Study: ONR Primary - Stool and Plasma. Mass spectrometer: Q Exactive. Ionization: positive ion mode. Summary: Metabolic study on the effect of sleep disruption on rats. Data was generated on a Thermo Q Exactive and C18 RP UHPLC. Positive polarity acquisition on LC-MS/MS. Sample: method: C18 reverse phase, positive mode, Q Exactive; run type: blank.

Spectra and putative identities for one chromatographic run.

{"title": 1, "charge": "1+", "precursor_mz": 219.1013, "rt_s": 229, "peak_list": {"129.0699": [152, "C10H9+ (loss of C3H6O3)"], "131.0855": [290, "C10H11+ (loss of C3H4O3)"], "141.0698": [133, "C11H9+ (loss of C2H6O3)"], "157.0646": [129, "C11H9O+ (loss of C2H6O2)"], "159.0803": [294, "C11H11O+ (loss of C2H4O2)"], "169.0642": [136, "C12H9O+ (loss of CH6O2)"], "174.0673": [423, "C11H10O2+•"], "189.0907": [999, "C12H13O2+ (loss of CH2O)"], "201.0907": [349, "C13H13O2+ (loss of H2O)"], "219.1014": [939, "C13H15O3+ (precursor)"]}}
-> The ion is C13H15O3+.

{"title": 2, "charge": "1+", "precursor_mz": 211.1328, "rt_s": 282, "peak_list": {"81.0341": [999, "C5H5O+ (loss of C7H14O2)"], "81.0705": [298, "C6H9+ (loss of C6H10O3)"], "83.0497": [368, "C5H7O+ (loss of C7H12O2)"], "83.0861": [495, "C6H11+ (loss of C6H8O3)"], "91.0547": [266, "C7H7+ (loss of C5H12O3)"], "95.0496": [421, "C6H7O+ (loss of C6H12O2)"], "157.1010": [240, "C12H13+ (loss of 3 H2O)"], "175.1117": [254, "C12H15O+ (loss of 2 H2O)"], "193.1223": [557, "C12H17O2+ (loss of H2O)"], "211.1323": [260, "C12H19O3+ (precursor)"]}}
-> The ion is C12H19O3+.

{"title": 3, "charge": "1+", "precursor_mz": 191.0702, "rt_s": 294, "peak_list": {"103.0546": [444, "C8H7+ (loss of C3H4O3)"], "105.0700": [142, "C8H9+ (loss of C3H2O3)"], "118.0415": [242, "C8H6O+•"], "131.0492": [839, "C9H7O+ (loss of C2H4O2)"], "131.0858": 165, "145.1015": 270, "148.0519": [252, "C9H8O2+•"], "163.0753": [425, "C10H11O2+ (loss of CO)"], "176.0470": [355, "C10H8O3+•"], "191.0701": [999, "C11H11O3+ (precursor)"]}}
-> The ion is C11H11O3+.

{"title": 4, "charge": "1+", "precursor_mz": 243.1015, "rt_s": 309, "peak_list": {"91.0547": [677, "C7H7+ (loss of C8H8O3)"], "95.0495": 31, "105.0338": [999, "C7H5O+ (loss of C8H10O2)"], "106.0370": 33, "137.0597": [239, "C8H9O2+ (loss of C7H6O)"], "151.0390": [135, "C8H7O3+ (loss of C7H8)"], "225.0911": 35, "243.1014": [294, "C15H15O3+ (precursor)"]}}
-> The ion is C15H15O3+.

{"title": 5, "charge": "1+", "precursor_mz": 327.1591, "rt_s": 320, "peak_list": {"97.1012": [63, "C7H13+"], "125.0958": [94, "C8H13O+"], "159.0802": [89, "C11H11O+ (loss of C9H12O3)"], "239.1056": 227, "281.1534": [589, "C19H21O2+ (loss of CH2O2)"], "283.1695": [151, "C19H23O2+ (loss of CO2)"], "299.1304": 90, "299.1640": [999, "C19H23O3+ (loss of CO)"], "300.1664": 109, "327.1579": [575, "C20H23O4+ (precursor)"]}}
-> The ion is C20H23O4+.
Candidates for C20H22O4 [M+H]+, with the chance of each: triptonolide, CC(C)c1ccc2c(c1O)C(=O)CC1C3=C(CCC21C)C(=O)OC3: 0.24; CC(C)C1=CC2=CC3OC(=O)C4(C)CCC=C(C2=C(O)C1=O)C34C: 0.11; CC(C)c1cc2c(cc1O)C1(C)CCCC3(C)C(=O)OC(=C31)C2=O: 0.09; Triptoquinonide, CC(C)C1=CC(=O)C2=C(CCC3C4=C(CCC23C)C(=O)OC4)C1=O: 0.05; something else: 0.51

{"title": 6, "charge": "1+", "precursor_mz": 109.1014, "rt_s": 327, "peak_list": {"55.0550": [66, "C4H7+ (loss of C4H6)"], "67.0549": [999, "C5H7+ (loss of C3H6)"], "67.9355": 57, "69.0706": 36, "79.0548": [52, "C6H7+ (loss of C2H6)"], "81.0704": [286, "C6H9+ (loss of C2H4)"], "87.0045": 405, "96.0098": 58, "107.0858": 42, "109.1015": [875, "C8H13+ (precursor)"]}}
-> The ion is C8H13+.

{"title": 7, "charge": "1+", "precursor_mz": 257.0808, "rt_s": 329, "peak_list": {"91.0547": [93, "C7H7+ (loss of C8H6O4)"], "103.0548": [69, "C8H7+ (loss of C7H6O4)"], "105.0338": 130, "105.0702": 63, "131.0492": [439, "C9H7O+ (loss of C6H6O3)"], "133.0646": 119, "137.0595": 60, "140.0682": 123, "153.0182": [617, "C7H5O4+ (loss of C8H8)"], "257.0805": [999, "C15H13O4+ (precursor)"]}}
-> Formula C15H12O4, ion [M+H]+. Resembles Pinocembrin (O=C1CC(c2ccccc2)Oc2cc(O)cc(O)c21) but not peak for peak; possibly an isomer. Compound class: Phenylpropanoids and polyketides / Flavonoids.

{"title": 8, "charge": "1+", "precursor_mz": 277.2159, "rt_s": 330, "peak_list": {"67.0549": [202, "C5H7+"], "79.0548": [212, "C6H7+ (loss of C12H22O2)"], "81.0704": [284, "C6H9+ (loss of C12H20O2)"], "93.0703": [418, "C7H9+ (loss of C11H20O2)"], "95.0859": [220, "C7H11+ (loss of C11H18O2)"], "107.0859": [262, "C8H11+ (loss of C10H18O2)"], "121.1013": [247, "C9H13+ (loss of C9H16O2)"], "135.1166": [230, "C10H15+ (loss of C8H14O2)"], "149.1322": [184, "C11H17+ (loss of C7H12O2)"], "277.2157": [999, "C18H29O2+ (precursor)"]}}
-> The ion is C18H29O2+.
